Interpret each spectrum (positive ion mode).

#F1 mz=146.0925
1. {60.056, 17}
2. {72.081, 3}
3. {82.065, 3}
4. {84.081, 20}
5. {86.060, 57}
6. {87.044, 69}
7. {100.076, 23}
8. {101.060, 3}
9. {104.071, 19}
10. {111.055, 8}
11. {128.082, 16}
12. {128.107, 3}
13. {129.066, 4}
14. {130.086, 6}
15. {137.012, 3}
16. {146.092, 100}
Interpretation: Ion formula C5H12N3O2+; adduct and structure open. Likely class: Carboxylic acids and derivatives. Estimated probability 1.00. Retention 19 s.
Fragment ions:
- 146.092 precursor
- 129.066 C5H9N2O2+
- 128.082 C5H10N3O+
- 111.055 C5H7N2O+
- 104.071 C4H10NO2+
- 87.044 C4H7O2+
- 86.060 C4H8NO+
- 72.081 C4H10N+

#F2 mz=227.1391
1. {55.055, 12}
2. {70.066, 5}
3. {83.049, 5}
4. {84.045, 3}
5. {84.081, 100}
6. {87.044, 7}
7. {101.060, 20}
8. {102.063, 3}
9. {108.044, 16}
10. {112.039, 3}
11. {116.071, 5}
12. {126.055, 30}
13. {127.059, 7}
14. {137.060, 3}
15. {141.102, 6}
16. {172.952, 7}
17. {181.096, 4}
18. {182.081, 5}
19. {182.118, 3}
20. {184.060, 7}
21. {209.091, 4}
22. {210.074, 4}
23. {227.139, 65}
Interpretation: Likely formula C11H18N2O3 ([M+H]+, ion C11H19N2O3+). Likely class: Carboxylic acids and derivatives. Estimated probability 0.83. Retention 24 s.
Fragment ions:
- 227.139 precursor
- 182.081 C9H12NO3+
- 141.102 C7H13N2O+
- 126.055 C6H8NO2+
- 116.071 C5H10NO2+
- 108.044 C6H6NO+
- 101.060 C5H9O2+
- 87.044 C4H7O2+
- 84.081 C5H10N+
- 83.049 C5H7O+
- 70.066 C4H8N+
- 55.055 C4H7+

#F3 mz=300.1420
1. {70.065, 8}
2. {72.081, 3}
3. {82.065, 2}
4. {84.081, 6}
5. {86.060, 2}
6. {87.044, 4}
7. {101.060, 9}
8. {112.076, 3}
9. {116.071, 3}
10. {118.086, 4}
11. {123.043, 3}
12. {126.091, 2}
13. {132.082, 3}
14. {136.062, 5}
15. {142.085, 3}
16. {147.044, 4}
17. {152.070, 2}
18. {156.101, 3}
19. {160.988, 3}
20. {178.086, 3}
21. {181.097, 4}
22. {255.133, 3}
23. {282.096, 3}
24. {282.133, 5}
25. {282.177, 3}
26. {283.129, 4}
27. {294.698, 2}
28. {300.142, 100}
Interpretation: Ion formula C12H23NNaO6+; adduct and structure open. Another ion of the same compound would help confirm this. Estimated probability 0.97. Retention 27 s.
Fragment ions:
- 300.142 precursor
- 178.086 C10H12NO2+
- 156.101 C8H14NO2+
- 147.044 C9H7O2+
- 142.085 C7H12NO2+
- 132.082 C9H10N+
- 126.091 C7H12NO+
- 118.086 C5H12NO2+
- 116.071 C5H10NO2+
- 112.076 C6H10NO+
- 101.060 C5H9O2+
- 87.044 C4H7O2+
- 86.060 C4H8NO+
- 84.081 C5H10N+
- 82.065 C5H8N+
- 72.081 C4H10N+
- 70.065 C4H8N+

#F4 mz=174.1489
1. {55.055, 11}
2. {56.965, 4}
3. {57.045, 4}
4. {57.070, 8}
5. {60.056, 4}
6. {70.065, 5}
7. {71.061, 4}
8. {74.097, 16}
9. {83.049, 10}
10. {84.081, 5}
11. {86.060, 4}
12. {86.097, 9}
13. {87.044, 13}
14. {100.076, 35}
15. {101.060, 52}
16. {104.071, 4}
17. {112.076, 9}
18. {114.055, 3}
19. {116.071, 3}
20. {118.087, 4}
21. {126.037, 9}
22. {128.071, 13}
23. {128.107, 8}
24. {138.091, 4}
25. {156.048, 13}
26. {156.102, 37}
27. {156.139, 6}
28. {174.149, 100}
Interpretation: Likely formula C9H19NO2 ([M+H]+, ion C9H20NO2+). Estimated probability 0.92. Retention 31 s.
Fragment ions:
- 174.149 precursor
- 156.139 C9H18NO+
- 128.107 C7H14NO+
- 118.087 C5H12NO2+
- 116.071 C5H10NO2+
- 112.076 C6H10NO+
- 104.071 C4H10NO2+
- 101.060 C5H9O2+
- 100.076 C5H10NO+
- 87.044 C4H7O2+
- 86.097 C5H12N+
- 86.060 C4H8NO+
- 84.081 C5H10N+
- 83.049 C5H7O+
- 74.097 C4H12N+
- 70.065 C4H8N+
- 57.070 C4H9+
- 55.055 C4H7+

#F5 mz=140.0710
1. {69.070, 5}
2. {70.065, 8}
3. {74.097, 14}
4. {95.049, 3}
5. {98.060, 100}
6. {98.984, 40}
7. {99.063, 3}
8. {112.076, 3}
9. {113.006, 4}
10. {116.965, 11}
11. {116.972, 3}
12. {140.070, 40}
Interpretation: Ion formula C7H10NO2+; adduct and structure open. Estimated probability 0.96. Retention 32 s.
Possible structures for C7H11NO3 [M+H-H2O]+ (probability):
- 2-oxo-1-pyrrolidinepropionate, O=C(O)CCN1CCCC1=O: 44%
- not listed: 56%
Fragment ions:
- 140.070 precursor
- 98.060 C5H8NO+
- 70.065 C4H8N+
- 69.070 C5H9+

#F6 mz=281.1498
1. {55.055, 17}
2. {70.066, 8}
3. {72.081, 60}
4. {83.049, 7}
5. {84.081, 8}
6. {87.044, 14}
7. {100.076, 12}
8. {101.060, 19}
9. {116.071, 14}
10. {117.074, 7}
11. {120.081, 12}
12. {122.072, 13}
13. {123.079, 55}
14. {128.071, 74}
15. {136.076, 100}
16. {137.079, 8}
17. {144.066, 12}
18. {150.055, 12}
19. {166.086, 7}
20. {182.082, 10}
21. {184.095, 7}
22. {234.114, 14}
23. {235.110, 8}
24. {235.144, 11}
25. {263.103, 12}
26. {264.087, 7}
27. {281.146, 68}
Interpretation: Likely formula C14H20N2O4 ([M+H]+, ion C14H21N2O4+). Likely class: Carboxylic acids and derivatives. Estimated probability 0.98. Retention 34 s.
Fragment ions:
- 235.144 C13H19N2O2+
- 182.082 C9H12NO3+
- 166.086 C9H12NO2+
- 150.055 C8H8NO2+
- 144.066 C6H10NO3+
- 136.076 C8H10NO+
- 128.071 C6H10NO2+
- 120.081 C8H10N+
- 116.071 C5H10NO2+
- 101.060 C5H9O2+
- 100.076 C5H10NO+
- 87.044 C4H7O2+
- 84.081 C5H10N+
- 83.049 C5H7O+
- 72.081 C4H10N+
- 70.066 C4H8N+
- 55.055 C4H7+

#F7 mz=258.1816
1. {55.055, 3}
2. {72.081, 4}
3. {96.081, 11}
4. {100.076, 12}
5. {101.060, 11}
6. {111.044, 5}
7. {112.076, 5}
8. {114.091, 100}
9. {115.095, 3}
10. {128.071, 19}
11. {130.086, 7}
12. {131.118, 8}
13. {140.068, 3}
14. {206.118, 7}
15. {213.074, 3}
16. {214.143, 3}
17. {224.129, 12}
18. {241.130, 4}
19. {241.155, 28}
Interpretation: Likely formula C12H23N3O3 ([M+H]+, ion C12H24N3O3+). Likely class: Fatty Acyls. Estimated probability 0.94. Retention 37 s.
Possible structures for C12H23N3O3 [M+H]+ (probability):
- NC(=O)CCCCCNC(=O)CCCCC(N)=O (in silico): 18%
- not listed: 82%
Fragment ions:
- 241.155 C12H21N2O3+
- 131.118 C6H15N2O+
- 130.086 C6H12NO2+
- 128.071 C6H10NO2+
- 114.091 C6H12NO+
- 112.076 C6H10NO+
- 111.044 C6H7O2+
- 101.060 C5H9O2+
- 100.076 C5H10NO+
- 96.081 C6H10N+

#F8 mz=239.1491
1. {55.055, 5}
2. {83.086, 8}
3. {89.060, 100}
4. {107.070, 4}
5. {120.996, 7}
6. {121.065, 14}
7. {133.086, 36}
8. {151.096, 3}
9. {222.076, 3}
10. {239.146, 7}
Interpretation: Ion formula C10H23O6+; adduct and structure open. Likely class: Organooxygen compounds. May be an in-source fragment. Estimated probability 0.99. Retention 45 s.
Fragment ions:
- 239.146 precursor
- 133.086 C6H13O3+
- 121.065 C8H9O+
- 107.070 C4H11O3+
- 89.060 C4H9O2+
- 83.086 C6H11+
- 55.055 C4H7+

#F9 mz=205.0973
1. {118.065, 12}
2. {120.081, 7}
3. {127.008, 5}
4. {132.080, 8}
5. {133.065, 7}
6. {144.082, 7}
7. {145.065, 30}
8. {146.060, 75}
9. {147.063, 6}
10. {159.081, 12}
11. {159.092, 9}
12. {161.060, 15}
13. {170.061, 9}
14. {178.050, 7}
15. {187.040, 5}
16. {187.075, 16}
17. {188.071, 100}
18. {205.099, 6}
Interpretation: Tentative: Tryptophan (C11H12N2O2, [M+H]+), NC(Cc1c[nH]c2ccccc12)C(=O)O, or a close isomer. The isomer O=C(O)CNCc1c[nH]c2ccccc12 fits about as well. Compound class: Indoles and derivatives. Retention 48 s.
Fragment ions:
- 205.099 precursor
- 188.071 C11H10NO2+
- 170.061 C11H8NO+
- 159.092 C10H11N2+
- 146.060 C9H8NO+
- 144.082 C10H10N+
- 132.080 C9H10N+
- 118.065 C8H8N+

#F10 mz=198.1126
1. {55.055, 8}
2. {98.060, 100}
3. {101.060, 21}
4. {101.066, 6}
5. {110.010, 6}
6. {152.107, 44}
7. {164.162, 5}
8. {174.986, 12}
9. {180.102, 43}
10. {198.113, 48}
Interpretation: Ion formula C10H16NO3+; adduct and structure open. Estimated probability 1.00. Retention 66 s.
Possible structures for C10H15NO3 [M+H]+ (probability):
- 5-(pent-4-ynoylamino)pentanoic acid, C#CCCC(=O)NCCCCC(=O)O: 24%
- not listed: 76%
Fragment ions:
- 198.113 precursor
- 180.102 C10H14NO2+
- 152.107 C9H14NO+
- 101.060 C5H9O2+
- 98.060 C5H8NO+
- 55.055 C4H7+

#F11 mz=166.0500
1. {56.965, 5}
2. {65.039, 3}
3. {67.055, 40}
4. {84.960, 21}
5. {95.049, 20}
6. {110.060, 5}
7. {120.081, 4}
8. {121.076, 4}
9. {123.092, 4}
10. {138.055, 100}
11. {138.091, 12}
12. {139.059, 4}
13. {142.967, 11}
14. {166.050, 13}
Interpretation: Ion formula C8H8NO3+; adduct and structure open. Estimated probability 0.98. Retention 69 s.
Fragment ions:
- 166.050 precursor
- 138.055 C7H8NO2+
- 110.060 C6H8NO+
- 95.049 C6H7O+
- 67.055 C5H7+

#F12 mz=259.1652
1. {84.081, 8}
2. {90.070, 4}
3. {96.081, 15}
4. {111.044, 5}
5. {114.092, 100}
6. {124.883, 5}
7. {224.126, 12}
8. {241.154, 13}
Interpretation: Likely formula C12H22N2O4 ([M+H]+, ion C12H23N2O4+). Estimated probability 0.97. Retention 72 s.
Possible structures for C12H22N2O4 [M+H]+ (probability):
- NC(=O)CCCCCNC(=O)CCCCC(=O)O (in silico): 15%
- not listed: 85%
Fragment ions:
- 241.154 C12H21N2O3+
- 114.092 C6H12NO+
- 111.044 C6H7O2+
- 96.081 C6H10N+
- 84.081 C5H10N+

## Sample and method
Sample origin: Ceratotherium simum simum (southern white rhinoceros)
MS platform: Q Exactive
Sex: female
Material: feces
Latitude and longitude as deposited: 32.88 N, 117.23 W
Method: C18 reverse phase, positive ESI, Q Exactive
Extract: methanol-water (1:1)
Health: healthy
Setting: zoo
Project: SD Zoo - Rhino fecal samples 2019
